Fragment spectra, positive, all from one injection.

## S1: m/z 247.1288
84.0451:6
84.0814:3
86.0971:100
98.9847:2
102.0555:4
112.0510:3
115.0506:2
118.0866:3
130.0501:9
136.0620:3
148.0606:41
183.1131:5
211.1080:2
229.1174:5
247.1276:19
Level 3: related to the [M+H]+ ion of Isoleucylglutamate, CCC(C)C(N)C(=O)NC(CCC(=O)O)C(=O)O, with -CH2 (-14.0157 Da). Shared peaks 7, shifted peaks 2. That gives C10H18N2O5 ([M+H]+). Probably one CH2 fewer (demethylated form or lower homolog); the site is not known. The link is tentative. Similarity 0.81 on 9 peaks. Retention 22 s.
Peaks:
- 247.1276: C10H19N2O5+ precursor
- 183.1131: C9H15N2O2+
- 148.0606: C5H10NO4+
- 130.0501: C5H8NO3+
- 102.0555: C4H8NO2+
- 86.0971: C5H12N+
- 84.0451: C4H6NO+

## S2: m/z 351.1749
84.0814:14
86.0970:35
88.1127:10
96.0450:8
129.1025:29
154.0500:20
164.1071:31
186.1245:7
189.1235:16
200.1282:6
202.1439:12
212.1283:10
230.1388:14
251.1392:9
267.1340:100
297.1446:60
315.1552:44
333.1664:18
C14H27N2O8+; most likely C14H26N2O8 as [M+H]+. No structure assigned. Likely class: Carboxylic acids and derivatives. Retention 35 s.
Peaks:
- 333.1664: C14H25N2O7+
- 315.1552: C14H23N2O6+
- 297.1446: C14H21N2O5+
- 267.1340: C13H19N2O4+
- 251.1392: C13H19N2O3+
- 230.1388: C11H20NO4+
- 212.1283: C11H18NO3+
- 202.1439: C10H20NO3+
- 200.1282: C10H18NO3+
- 189.1235: C8H17N2O3+
- 164.1071: C10H14NO+
- 154.0500: C7H8NO3+
- 129.1025: C6H13N2O+
- 96.0450: C5H6NO+
- 88.1127: C5H14N+
- 86.0970: C5H12N+
- 84.0814: C5H10N+
Candidates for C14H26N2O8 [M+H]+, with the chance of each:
- CC(C)CC(NCC(=O)C(O)C(O)C(O)CO)C(=O)NCC(=O)O (in silico) 0.10
- CC(C)CC(NC(C=O)C(O)C(O)C(O)CO)C(=O)NCC(=O)O (in silico) 0.03
- none of these 0.87

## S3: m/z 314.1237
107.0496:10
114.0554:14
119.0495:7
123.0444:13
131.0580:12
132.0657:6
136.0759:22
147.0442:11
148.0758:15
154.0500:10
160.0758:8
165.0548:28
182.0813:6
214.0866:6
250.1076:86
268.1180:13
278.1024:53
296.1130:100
C14H20NO7+; most likely C14H19NO7 as [M+H]+. No structure assigned. Retention 32 s.
Peaks:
- 296.1130: C14H18NO6+
- 278.1024: C14H16NO5+
- 268.1180: C13H18NO5+
- 250.1076: C13H16NO4+
- 214.0866: C13H12NO2+
- 182.0813: C9H12NO3+
- 165.0548: C9H9O3+
- 160.0758: C10H10NO+
- 154.0500: C7H8NO3+
- 148.0758: C9H10NO+
- 147.0442: C9H7O2+
- 136.0759: C8H10NO+
- 132.0657: C5H10NO3+
- 123.0444: C7H7O2+
- 119.0495: C8H7O+
- 114.0554: C5H8NO2+
- 107.0496: C7H7O+
Candidates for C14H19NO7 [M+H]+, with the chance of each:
- O=C(O)C(Cc1ccc(O)cc1)NCC1(O)OCC(O)C1O (in silico) 0.13
- O=C(O)C(Cc1ccc(O)cc1)NCC(=O)C(O)C(O)CO (in silico) 0.06
- none of these 0.81

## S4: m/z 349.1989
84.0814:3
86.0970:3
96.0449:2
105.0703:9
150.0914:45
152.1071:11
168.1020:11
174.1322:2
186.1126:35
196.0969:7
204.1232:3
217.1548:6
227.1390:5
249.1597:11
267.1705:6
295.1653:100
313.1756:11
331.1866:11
C15H29N2O7+; most likely C15H28N2O7 as [M+H]+. No structure assigned. Retention 47 s.
Peaks:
- 331.1866: C15H27N2O6+
- 313.1756: C15H25N2O5+
- 295.1653: C15H23N2O4+
- 267.1705: C14H23N2O3+
- 249.1597: C14H21N2O2+
- 227.1390: C11H19N2O3+
- 217.1548: C10H21N2O3+
- 186.1126: C9H16NO3+
- 168.1020: C9H14NO2+
- 152.1071: C9H14NO+
- 150.0914: C9H12NO+
- 105.0703: C8H9+

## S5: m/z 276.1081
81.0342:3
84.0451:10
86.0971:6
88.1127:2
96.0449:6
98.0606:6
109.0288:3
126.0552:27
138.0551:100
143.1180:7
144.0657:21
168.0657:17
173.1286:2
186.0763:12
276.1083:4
Ion formula C11H18NO7+; adduct and structure open. Likely class: Organooxygen compounds. Retention 32 s.
Peaks:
- 276.1083: C11H18NO7+ precursor
- 186.0763: C8H12NO4+
- 168.0657: C8H10NO3+
- 144.0657: C6H10NO3+
- 138.0551: C7H8NO2+
- 126.0552: C6H8NO2+
- 98.0606: C5H8NO+
- 96.0449: C5H6NO+
- 86.0971: C5H12N+
- 84.0451: C4H6NO+

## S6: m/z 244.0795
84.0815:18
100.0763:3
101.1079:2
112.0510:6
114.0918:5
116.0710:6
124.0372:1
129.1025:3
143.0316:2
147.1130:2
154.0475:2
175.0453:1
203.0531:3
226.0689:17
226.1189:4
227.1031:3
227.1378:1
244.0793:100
C8H15NNaO6+; most likely C8H15NO6 as [M+Na]+. No structure assigned. Likely class: Organooxygen compounds. Retention 19 s.
Peaks:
- 244.0793: C8H15NNaO6+ precursor
- 226.0689: C8H13NNaO5+
- 203.0531: C6H12NaO6+
- 154.0475: C5H9NNaO3+
- 143.0316: C4H8NaO4+
- 124.0372: C4H7NNaO2+
- 116.0710: C5H10NO2+
- 114.0918: C6H12NO+
- 100.0763: C5H10NO+
- 84.0815: C5H10N+
Candidates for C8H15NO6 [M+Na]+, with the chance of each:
- N-Acetyl-D-Mannosamine, CC(=O)NC(C=O)C(O)C(O)C(O)CO 0.18
- N-acetylglucosamine, CC(=O)NC1C(O)OC(CO)C(O)C1O 0.10
- none of these 0.72

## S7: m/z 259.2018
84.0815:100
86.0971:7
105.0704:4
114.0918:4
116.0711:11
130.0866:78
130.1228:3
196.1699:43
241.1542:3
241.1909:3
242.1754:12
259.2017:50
C13H27N2O3+; most likely C13H26N2O3 as [M+H]+. No structure assigned. Retention 77 s.
Peaks:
- 259.2017: C13H27N2O3+ precursor
- 242.1754: C13H24NO3+
- 196.1699: C12H22NO+
- 130.0866: C6H12NO2+
- 116.0711: C5H10NO2+
- 114.0918: C6H12NO+
- 86.0971: C5H12N+
- 84.0815: C5H10N+

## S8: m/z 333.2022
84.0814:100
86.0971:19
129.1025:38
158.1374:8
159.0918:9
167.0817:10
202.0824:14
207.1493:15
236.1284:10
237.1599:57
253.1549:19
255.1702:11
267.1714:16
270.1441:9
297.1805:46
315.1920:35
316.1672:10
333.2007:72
Tentative composition C15H29N2O6+. Retention 59 s.
Peaks:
- 333.2007: C15H29N2O6+ precursor
- 315.1920: C15H27N2O5+
- 297.1805: C15H25N2O4+
- 267.1714: C14H23N2O3+
- 255.1702: C13H23N2O3+
- 253.1549: C13H21N2O3+
- 237.1599: C13H21N2O2+
- 236.1284: C13H18NO3+
- 207.1493: C12H19N2O+
- 167.0817: C8H11N2O2+
- 159.0918: C10H11N2+
- 129.1025: C6H13N2O+
- 86.0971: C5H12N+
- 84.0814: C5H10N+

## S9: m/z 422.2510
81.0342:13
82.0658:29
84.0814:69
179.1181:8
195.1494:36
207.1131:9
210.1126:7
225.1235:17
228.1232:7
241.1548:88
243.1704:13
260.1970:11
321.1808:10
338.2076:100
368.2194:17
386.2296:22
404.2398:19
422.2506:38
C18H36N3O8+; most likely C18H35N3O8 as [M+H]+. No structure assigned. Likely class: Carboxylic acids and derivatives. Retention 26 s.
Peaks:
- 422.2506: C18H36N3O8+ precursor
- 404.2398: C18H34N3O7+
- 386.2296: C18H32N3O6+
- 368.2194: C18H30N3O5+
- 338.2076: C17H28N3O4+
- 321.1808: C17H25N2O4+
- 260.1970: C12H26N3O3+
- 243.1704: C12H23N2O3+
- 241.1548: C12H21N2O3+
- 228.1232: C11H18NO4+
- 225.1235: C11H17N2O3+
- 210.1126: C11H16NO3+
- 207.1131: C11H15N2O2+
- 195.1494: C11H19N2O+
- 179.1181: C10H15N2O+
- 84.0814: C5H10N+
- 82.0658: C5H8N+
- 81.0342: C5H5O+

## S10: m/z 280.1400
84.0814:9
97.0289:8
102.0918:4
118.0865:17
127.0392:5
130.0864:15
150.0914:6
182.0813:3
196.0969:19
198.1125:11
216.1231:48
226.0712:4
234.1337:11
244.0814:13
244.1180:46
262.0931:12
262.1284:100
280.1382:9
C11H22NO7+; most likely C11H21NO7 as [M+H]+. No structure assigned. Retention 22 s.
Peaks:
- 280.1382: C11H22NO7+ precursor
- 262.1284: C11H20NO6+
- 244.1180: C11H18NO5+
- 234.1337: C10H20NO5+
- 216.1231: C10H18NO4+
- 198.1125: C10H16NO3+
- 196.0969: C10H14NO3+
- 150.0914: C9H12NO+
- 130.0864: C6H12NO2+
- 127.0392: C6H7O3+
- 118.0865: C5H12NO2+
- 97.0289: C5H5O2+
- 84.0814: C5H10N+
Candidates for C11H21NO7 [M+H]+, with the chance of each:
- N-(1-Deoxy-1-fructosyl)valine, CC(C)C(NCC1(O)OC(CO)C(O)C1O)C(=O)O 0.15
- CC(C)C(NCC(=O)C(O)C(O)C(O)CO)C(=O)O 0.08
- N-(1-deoxy-fructopyranos-1-yl)-valine betaine, CC(C)C(NCC1(O)OCC(O)C(O)C1O)C(=O)O 0.07
- none of these 0.70

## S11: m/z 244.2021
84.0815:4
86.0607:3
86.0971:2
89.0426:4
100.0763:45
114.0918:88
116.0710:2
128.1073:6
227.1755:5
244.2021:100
Ion formula C12H26N3O2+; adduct and structure open. Retention 33 s.
Peaks:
- 244.2021: C12H26N3O2+ precursor
- 227.1755: C12H23N2O2+
- 128.1073: C7H14NO+
- 114.0918: C6H12NO+
- 100.0763: C5H10NO+
- 84.0815: C5H10N+

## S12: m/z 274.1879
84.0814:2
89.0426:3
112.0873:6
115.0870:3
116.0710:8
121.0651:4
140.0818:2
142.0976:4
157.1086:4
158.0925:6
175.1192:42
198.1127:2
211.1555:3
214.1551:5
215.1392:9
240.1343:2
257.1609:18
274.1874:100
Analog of C4:0 N-Acyl Arginine (CCCC(=O)NC(CCCN=C(N)N)C(=O)O); mass difference +29.0265, +CH3N. 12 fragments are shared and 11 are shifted. Ion C11H24N5O3+, neutral C11H23N5O3. Treat the relationship as a lead only. Retention 20 s.
Peaks:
- 274.1874: C11H24N5O3+ precursor
- 257.1609: C11H21N4O3+
- 215.1392: C10H19N2O3+
- 214.1551: C10H20N3O2+
- 211.1555: C10H19N4O+
- 175.1192: C6H15N4O2+
- 158.0925: C6H12N3O2+
- 157.1086: C6H13N4O+
- 142.0976: C6H12N3O+
- 116.0710: C5H10NO2+
- 115.0870: C5H11N2O+
- 112.0873: C5H10N3+

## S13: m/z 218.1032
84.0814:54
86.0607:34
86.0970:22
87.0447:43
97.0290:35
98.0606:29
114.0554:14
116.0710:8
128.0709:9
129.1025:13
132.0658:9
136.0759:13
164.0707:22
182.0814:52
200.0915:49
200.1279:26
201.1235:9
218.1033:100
Ion formula C9H16NO5+; adduct and structure open. Retention 18 s.
Peaks:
- 218.1033: C9H16NO5+ precursor
- 200.0915: C9H14NO4+
- 182.0814: C9H12NO3+
- 164.0707: C9H10NO2+
- 136.0759: C8H10NO+
- 132.0658: C5H10NO3+
- 128.0709: C6H10NO2+
- 116.0710: C5H10NO2+
- 114.0554: C5H8NO2+
- 98.0606: C5H8NO+
- 97.0290: C5H5O2+
- 87.0447: C4H7O2+
- 86.0970: C5H12N+
- 86.0607: C4H8NO+
- 84.0814: C5H10N+

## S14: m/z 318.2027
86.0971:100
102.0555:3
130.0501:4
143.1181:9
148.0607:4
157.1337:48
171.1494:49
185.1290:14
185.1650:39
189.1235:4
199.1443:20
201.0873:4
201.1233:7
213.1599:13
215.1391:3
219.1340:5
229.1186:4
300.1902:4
C14H28N3O5+; most likely C14H27N3O5 as [M+H]+. No structure assigned. Retention 36 s.
Peaks:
- 219.1340: C9H19N2O4+
- 213.1599: C11H21N2O2+
- 201.1233: C9H17N2O3+
- 201.0873: C8H13N2O4+
- 199.1443: C10H19N2O2+
- 185.1650: C10H21N2O+
- 185.1290: C9H17N2O2+
- 171.1494: C9H19N2O+
- 157.1337: C8H17N2O+
- 148.0607: C5H10NO4+
- 143.1181: C7H15N2O+
- 86.0971: C5H12N+

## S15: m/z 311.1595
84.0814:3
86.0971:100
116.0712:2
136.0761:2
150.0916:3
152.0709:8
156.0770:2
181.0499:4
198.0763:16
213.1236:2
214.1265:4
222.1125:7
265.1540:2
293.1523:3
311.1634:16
Ion formula C15H23N2O5+; adduct and structure open. Likely class: Carboxylic acids and derivatives. Retention 82 s.
Peaks:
- 311.1634: C15H23N2O5+ precursor
- 222.1125: C12H16NO3+
- 198.0763: C9H12NO4+
- 181.0499: C9H9O4+
- 152.0709: C8H10NO2+
- 86.0971: C5H12N+

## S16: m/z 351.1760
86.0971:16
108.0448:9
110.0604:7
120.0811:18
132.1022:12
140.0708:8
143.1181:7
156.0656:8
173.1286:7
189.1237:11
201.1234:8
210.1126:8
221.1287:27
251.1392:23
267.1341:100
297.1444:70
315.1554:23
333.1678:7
C14H27N2O8+; most likely C14H26N2O8 as [M+H]+. No structure assigned. Likely class: Carboxylic acids and derivatives. Retention 65 s.
Peaks:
- 333.1678: C14H25N2O7+
- 315.1554: C14H23N2O6+
- 297.1444: C14H21N2O5+
- 267.1341: C13H19N2O4+
- 251.1392: C13H19N2O3+
- 221.1287: C12H17N2O2+
- 210.1126: C11H16NO3+
- 201.1234: C9H17N2O3+
- 189.1237: C8H17N2O3+
- 173.1286: C8H17N2O2+
- 156.0656: C7H10NO3+
- 143.1181: C7H15N2O+
- 140.0708: C7H10NO2+
- 132.1022: C6H14NO2+
- 120.0811: C8H10N+
- 110.0604: C6H8NO+
- 108.0448: C6H6NO+
- 86.0971: C5H12N+

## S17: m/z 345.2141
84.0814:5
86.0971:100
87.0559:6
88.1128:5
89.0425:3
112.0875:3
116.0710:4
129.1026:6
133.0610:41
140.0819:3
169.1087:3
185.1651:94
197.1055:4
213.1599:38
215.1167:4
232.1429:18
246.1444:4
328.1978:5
C15H29N4O5+; most likely C15H28N4O5 as [M+H]+. No structure assigned. Retention 34 s.
Peaks:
- 246.1444: C10H20N3O4+
- 213.1599: C11H21N2O2+
- 185.1651: C10H21N2O+
- 133.0610: C4H9N2O3+
- 129.1026: C6H13N2O+
- 88.1128: C5H14N+
- 87.0559: C3H7N2O+
- 86.0971: C5H12N+
- 84.0814: C5H10N+
Candidates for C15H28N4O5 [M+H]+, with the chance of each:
- Val-Leu-Asn, CC(C)CC(NC(=O)C(N)C(C)C)C(=O)NC(CC(N)=O)C(=O)O 0.21
- Val-Ile-Asn, CCC(C)C(NC(=O)C(N)C(C)C)C(=O)NC(CC(N)=O)C(=O)O 0.08
- none of these 0.71

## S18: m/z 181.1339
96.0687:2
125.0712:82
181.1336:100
C10H17N2O+; most likely C10H16N2O as [M+H]+. No structure assigned. Retention 31 s.
Peaks:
- 181.1336: C10H17N2O+ precursor
- 125.0712: C6H9N2O+

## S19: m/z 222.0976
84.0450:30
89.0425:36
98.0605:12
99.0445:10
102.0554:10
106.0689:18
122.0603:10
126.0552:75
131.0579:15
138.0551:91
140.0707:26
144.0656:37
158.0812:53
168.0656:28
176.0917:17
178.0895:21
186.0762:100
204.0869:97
C8H16NO6+; most likely C8H15NO6 as [M+H]+. No structure assigned. Retention 21 s.
Peaks:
- 204.0869: C8H14NO5+
- 186.0762: C8H12NO4+
- 176.0917: C7H14NO4+
- 168.0656: C8H10NO3+
- 158.0812: C7H12NO3+
- 144.0656: C6H10NO3+
- 140.0707: C7H10NO2+
- 138.0551: C7H8NO2+
- 126.0552: C6H8NO2+
- 122.0603: C7H8NO+
- 102.0554: C4H8NO2+
- 99.0445: C5H7O2+
- 98.0605: C5H8NO+
- 84.0450: C4H6NO+

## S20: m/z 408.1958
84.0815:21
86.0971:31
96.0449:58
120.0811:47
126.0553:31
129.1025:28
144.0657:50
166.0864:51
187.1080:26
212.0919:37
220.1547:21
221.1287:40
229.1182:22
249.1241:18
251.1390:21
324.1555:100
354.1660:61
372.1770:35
C16H30N3O9+; most likely C16H29N3O9 as [M+H]+. No structure assigned. Retention 47 s.
Peaks:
- 372.1770: C16H26N3O7+
- 354.1660: C16H24N3O6+
- 324.1555: C15H22N3O5+
- 251.1390: C13H19N2O3+
- 249.1241: C13H17N2O3+
- 229.1182: C10H17N2O4+
- 221.1287: C12H17N2O2+
- 220.1547: C10H22NO4+
- 212.0919: C10H14NO4+
- 187.1080: C8H15N2O3+
- 166.0864: C9H12NO2+
- 144.0657: C6H10NO3+
- 129.1025: C6H13N2O+
- 126.0553: C6H8NO2+
- 120.0811: C8H10N+
- 96.0449: C5H6NO+
- 86.0971: C5H12N+
- 84.0815: C5H10N+

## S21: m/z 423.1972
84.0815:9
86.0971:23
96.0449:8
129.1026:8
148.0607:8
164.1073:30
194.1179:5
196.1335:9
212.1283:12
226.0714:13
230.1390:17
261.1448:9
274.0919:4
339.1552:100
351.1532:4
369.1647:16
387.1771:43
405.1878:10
C17H31N2O10+; most likely C17H30N2O10 as [M+H]+. No structure assigned. Likely class: Carboxylic acids and derivatives. Retention 37 s.
Peaks:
- 405.1878: C17H29N2O9+
- 387.1771: C17H27N2O8+
- 369.1647: C17H25N2O7+
- 339.1552: C16H23N2O6+
- 261.1448: C11H21N2O5+
- 230.1390: C11H20NO4+
- 226.0714: C10H12NO5+
- 212.1283: C11H18NO3+
- 196.1335: C11H18NO2+
- 194.1179: C11H16NO2+
- 164.1073: C10H14NO+
- 148.0607: C5H10NO4+
- 129.1026: C6H13N2O+
- 96.0449: C5H6NO+
- 86.0971: C5H12N+
- 84.0815: C5H10N+
Candidates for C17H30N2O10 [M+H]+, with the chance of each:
- N-Fructosyl isoleucylglutamate, CCC(C)C(NCC1(O)OCC(O)C(O)C1O)C(=O)NC(CCC(=O)O)C(=O)O 0.14
- CC(C)CC(NCC(=O)C(O)C(O)C(O)CO)C(=O)NC(CCC(=O)O)C(=O)O (in silico) 0.10
- none of these 0.76

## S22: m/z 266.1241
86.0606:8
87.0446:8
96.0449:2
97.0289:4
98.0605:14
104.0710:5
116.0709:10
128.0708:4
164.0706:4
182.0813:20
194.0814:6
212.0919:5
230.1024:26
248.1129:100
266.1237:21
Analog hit: a known compound | O=CC(NCC(O)CO)C(O)C(O)C(O)CO | [M+H]+ | delta +12.0000 | +C. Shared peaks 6, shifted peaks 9. Formula C10H19NO7, [M+H]+. The link is tentative. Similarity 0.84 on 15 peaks. Retention 19 s.
Peaks:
- 266.1237: C10H20NO7+ precursor
- 248.1129: C10H18NO6+
- 230.1024: C10H16NO5+
- 212.0919: C10H14NO4+
- 194.0814: C10H12NO3+
- 182.0813: C9H12NO3+
- 164.0706: C9H10NO2+
- 128.0708: C6H10NO2+
- 116.0709: C5H10NO2+
- 104.0710: C4H10NO2+
- 98.0605: C5H8NO+
- 97.0289: C5H5O2+
- 96.0449: C5H6NO+
- 86.0606: C4H8NO+

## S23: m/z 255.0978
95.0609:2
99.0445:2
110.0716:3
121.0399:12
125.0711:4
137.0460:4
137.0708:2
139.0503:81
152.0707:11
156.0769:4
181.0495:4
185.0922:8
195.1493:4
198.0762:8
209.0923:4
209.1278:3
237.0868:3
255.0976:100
Ion formula C11H15N2O5+; adduct and structure open. Retention 27 s.
Peaks:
- 255.0976: C11H15N2O5+ precursor
- 209.0923: C10H13N2O3+
- 198.0762: C9H12NO4+
- 185.0922: C8H13N2O3+
- 181.0495: C9H9O4+
- 152.0707: C8H10NO2+
- 139.0503: C6H7N2O2+
- 125.0711: C6H9N2O+
- 121.0399: C6H5N2O+

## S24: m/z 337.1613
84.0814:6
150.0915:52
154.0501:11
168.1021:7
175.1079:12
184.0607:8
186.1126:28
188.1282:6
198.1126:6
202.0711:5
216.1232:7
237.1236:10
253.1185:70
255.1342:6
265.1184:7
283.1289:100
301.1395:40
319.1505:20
C13H25N2O8+; most likely C13H24N2O8 as [M+H]+. No structure assigned. Retention 24 s.
Peaks:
- 319.1505: C13H23N2O7+
- 301.1395: C13H21N2O6+
- 283.1289: C13H19N2O5+
- 265.1184: C13H17N2O4+
- 255.1342: C12H19N2O4+
- 253.1185: C12H17N2O4+
- 237.1236: C12H17N2O3+
- 216.1232: C10H18NO4+
- 202.0711: C8H12NO5+
- 198.1126: C10H16NO3+
- 188.1282: C9H18NO3+
- 186.1126: C9H16NO3+
- 184.0607: C8H10NO4+
- 175.1079: C7H15N2O3+
- 168.1021: C9H14NO2+
- 154.0501: C7H8NO3+
- 150.0915: C9H12NO+
- 84.0814: C5H10N+
Candidates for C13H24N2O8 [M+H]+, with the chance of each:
- CC(C)C(NC(=O)CNC(C=O)C(O)C(O)C(O)CO)C(=O)O (in silico) 0.07
- N(alpha)-formyl-N(epsilon)-fructosyllysine, O=CNC(CCCCNCC(=O)C(O)C(O)C(O)CO)C(=O)O 0.03
- none of these 0.90

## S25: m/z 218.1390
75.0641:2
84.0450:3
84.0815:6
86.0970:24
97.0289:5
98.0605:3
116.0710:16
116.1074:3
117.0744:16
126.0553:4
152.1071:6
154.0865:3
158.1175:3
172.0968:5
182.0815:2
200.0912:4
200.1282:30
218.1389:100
Ion formula C10H20NO4+; adduct and structure open. Retention 24 s.
Peaks:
- 218.1389: C10H20NO4+ precursor
- 200.1282: C10H18NO3+
- 172.0968: C8H14NO3+
- 158.1175: C8H16NO2+
- 154.0865: C8H12NO2+
- 152.1071: C9H14NO+
- 116.1074: C6H14NO+
- 116.0710: C5H10NO2+
- 98.0605: C5H8NO+
- 97.0289: C5H5O2+
- 86.0970: C5H12N+
- 84.0815: C5H10N+
- 84.0450: C4H6NO+

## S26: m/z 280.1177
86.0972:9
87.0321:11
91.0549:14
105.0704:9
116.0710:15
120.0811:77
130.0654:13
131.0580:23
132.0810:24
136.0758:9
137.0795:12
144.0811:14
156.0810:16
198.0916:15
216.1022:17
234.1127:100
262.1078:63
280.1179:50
Ion formula C14H18NO5+; adduct and structure open. Likely class: Carboxylic acids and derivatives. Retention 64 s.
Peaks:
- 280.1179: C14H18NO5+ precursor
- 262.1078: C14H16NO4+
- 234.1127: C13H16NO3+
- 216.1022: C13H14NO2+
- 198.0916: C13H12NO+
- 156.0810: C11H10N+
- 144.0811: C10H10N+
- 136.0758: C8H10NO+
- 132.0810: C9H10N+
- 130.0654: C9H8N+
- 120.0811: C8H10N+
- 116.0710: C5H10NO2+
- 105.0704: C8H9+
- 91.0549: C7H7+
- 86.0972: C5H12N+

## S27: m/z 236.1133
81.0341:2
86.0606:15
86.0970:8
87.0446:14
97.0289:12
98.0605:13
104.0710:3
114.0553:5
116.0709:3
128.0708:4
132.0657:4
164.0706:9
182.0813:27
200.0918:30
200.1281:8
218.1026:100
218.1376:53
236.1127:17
C9H18NO6+; most likely C9H17NO6 as [M+H]+. No structure assigned. Likely class: Carboxylic acids and derivatives. Retention 19 s.
Peaks:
- 236.1127: C9H18NO6+ precursor
- 218.1026: C9H16NO5+
- 200.0918: C9H14NO4+
- 182.0813: C9H12NO3+
- 164.0706: C9H10NO2+
- 132.0657: C5H10NO3+
- 114.0553: C5H8NO2+
- 98.0605: C5H8NO+
- 97.0289: C5H5O2+
- 87.0446: C4H7O2+
- 86.0970: C5H12N+
- 86.0606: C4H8NO+

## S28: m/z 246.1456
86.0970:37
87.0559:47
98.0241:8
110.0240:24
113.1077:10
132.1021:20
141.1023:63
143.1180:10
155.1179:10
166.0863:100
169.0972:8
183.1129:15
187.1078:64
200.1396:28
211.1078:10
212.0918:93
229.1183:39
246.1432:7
C10H20N3O4+; most likely C10H19N3O4 as [M+H]+. No structure assigned. Likely class: Carboxylic acids and derivatives. Retention 51 s.
Peaks:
- 246.1432: C10H20N3O4+ precursor
- 229.1183: C10H17N2O4+
- 211.1078: C10H15N2O3+
- 200.1396: C9H18N3O2+
- 187.1078: C8H15N2O3+
- 183.1129: C9H15N2O2+
- 169.0972: C8H13N2O2+
- 166.0863: C9H12NO2+
- 155.1179: C8H15N2O+
- 143.1180: C7H15N2O+
- 141.1023: C7H13N2O+
- 132.1021: C6H14NO2+
- 113.1077: C6H13N2+
- 110.0240: C5H4NO2+
- 98.0241: C4H4NO2+
- 87.0559: C3H7N2O+
- 86.0970: C5H12N+
Candidates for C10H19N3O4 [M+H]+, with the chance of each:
- Asparaginyl-Isoleucine, CCC(C)C(NC(=O)C(N)CC(N)=O)C(=O)O 0.18
- Asn-Leu, CC(C)CC(NC(=O)C(N)CC(N)=O)C(=O)O 0.04
- none of these 0.78

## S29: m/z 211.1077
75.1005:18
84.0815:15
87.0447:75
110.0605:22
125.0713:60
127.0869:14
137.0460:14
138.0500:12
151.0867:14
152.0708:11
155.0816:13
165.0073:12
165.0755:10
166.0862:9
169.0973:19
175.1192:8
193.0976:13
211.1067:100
C10H15N2O3+; most likely C10H14N2O3 as [M+H]+. No structure assigned. Retention 24 s.
Peaks:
- 211.1067: C10H15N2O3+ precursor
- 193.0976: C10H13N2O2+
- 169.0973: C8H13N2O2+
- 166.0862: C9H12NO2+
- 155.0816: C7H11N2O2+
- 152.0708: C8H10NO2+
- 151.0867: C8H11N2O+
- 127.0869: C6H11N2O+
- 125.0713: C6H9N2O+
- 110.0605: C6H8NO+
- 87.0447: C4H7O2+
- 84.0815: C5H10N+

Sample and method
Sample origin: Mus musculus
Instrument: Q Exactive
Study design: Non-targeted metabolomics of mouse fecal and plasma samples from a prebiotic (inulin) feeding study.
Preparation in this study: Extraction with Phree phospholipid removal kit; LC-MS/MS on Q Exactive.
Material: feces
Treatment: inulin prebiotic
Extract: Phree phospholipid removal kit
Project: Plasma and Fecal Samples
Tags: metabolomics, plasma
Accession: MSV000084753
